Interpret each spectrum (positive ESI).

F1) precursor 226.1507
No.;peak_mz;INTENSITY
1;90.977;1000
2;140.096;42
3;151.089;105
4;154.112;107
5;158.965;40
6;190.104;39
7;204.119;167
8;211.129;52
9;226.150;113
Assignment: Unassigned. RT = 385 s

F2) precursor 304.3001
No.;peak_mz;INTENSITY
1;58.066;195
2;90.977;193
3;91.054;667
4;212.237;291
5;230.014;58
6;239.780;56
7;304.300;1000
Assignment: Benzododecinium, CCCCCCCCCCCC[N+](C)(C)Cc1ccccc1 or a close isomer (C21H38N, [M]+). (p = 0.95). RT = 390 s.
Assigned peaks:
  m/z 304.300 C21H38N+ (precursor)
  m/z 212.237 C14H30N+ loss of C7H8
  m/z 91.054 C7H7+
  m/z 58.066 C3H8N+
Ranked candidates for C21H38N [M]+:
  Benzododecinium, CCCCCCCCCCCC[N+](C)(C)Cc1ccccc1: 0.95
  none of these: 0.05

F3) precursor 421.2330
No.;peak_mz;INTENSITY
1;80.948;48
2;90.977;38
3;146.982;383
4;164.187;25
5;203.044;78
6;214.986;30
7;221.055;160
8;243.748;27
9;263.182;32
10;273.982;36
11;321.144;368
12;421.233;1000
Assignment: C18H39NaO7P+; most likely C18H39O7P as [M+Na]+. No structure assigned. (p = 0.98). RT = 392 s.
Assigned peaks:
  m/z 421.233 C18H39NaO7P+ (precursor)
  m/z 321.144 C12H27NaO6P+ loss of C6H12O
  m/z 221.055 C6H15NaO5P+
  m/z 203.044 C6H13NaO4P+
  m/z 146.982 C2H5NaO4P+
Ranked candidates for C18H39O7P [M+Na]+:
  Tri(butoxyethyl)phosphate, CCCCOCCOP(=O)(OCCOCCCC)OCCOCCCC: 0.17
  none of these: 0.83

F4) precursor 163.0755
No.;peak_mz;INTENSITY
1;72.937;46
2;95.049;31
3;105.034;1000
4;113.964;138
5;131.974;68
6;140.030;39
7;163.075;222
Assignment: Composition C10H11O2+; not identified further. (p = 0.92). RT = 393 s.
Assigned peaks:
  m/z 163.075 C10H11O2+ (precursor)
  m/z 105.034 C7H5O+ loss of C3H6O
Ranked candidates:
  Benzoylacetone, CC(=O)CC(=O)c1ccccc1 as [M+H]+: 0.30
  Allyl benzoate, C=CCOC(=O)c1ccccc1 as [M+H]+: 0.06
  2-hydroxypropyl benzoate, CC(O)COC(=O)c1ccccc1 as [M+H-H2O]+: 0.05
  3-hydroxypropyl benzoate, O=C(OCCCO)c1ccccc1 as [M+H-H2O]+: 0.03
  none of these: 0.56

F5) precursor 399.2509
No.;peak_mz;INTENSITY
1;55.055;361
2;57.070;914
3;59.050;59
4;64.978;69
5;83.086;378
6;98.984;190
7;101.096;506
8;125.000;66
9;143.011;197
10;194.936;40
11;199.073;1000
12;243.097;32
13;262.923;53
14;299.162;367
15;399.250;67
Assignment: Tri(butoxyethyl)phosphate, CCCCOCCOP(=O)(OCCOCCCC)OCCOCCCC; C18H39O7P, [M+H]+. No standard was run. (p = 0.97). RT = 394 s.
Assigned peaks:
  m/z 399.250 C18H40O7P+ (precursor)
  m/z 299.162 C12H28O6P+ (piece *OP(=O)(OCCOCCCC)OCCOCCCC)
  m/z 199.073 C6H16O5P+
  m/z 143.011 C2H8O5P+
  m/z 125.000 C2H6O4P+
  m/z 101.096 C6H13O+ (piece *CCOCCCC)
  m/z 98.984 H4O4P+
  m/z 83.086 C6H11+
  m/z 59.050 C3H7O+
  m/z 57.070 C4H9+ (piece *CCCC)
  m/z 55.055 C4H7+
Ranked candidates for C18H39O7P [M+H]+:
  Tri(butoxyethyl)phosphate, CCCCOCCOP(=O)(OCCOCCCC)OCCOCCCC: 0.97
  none of these: 0.03

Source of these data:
Instrument: Q Exactive
This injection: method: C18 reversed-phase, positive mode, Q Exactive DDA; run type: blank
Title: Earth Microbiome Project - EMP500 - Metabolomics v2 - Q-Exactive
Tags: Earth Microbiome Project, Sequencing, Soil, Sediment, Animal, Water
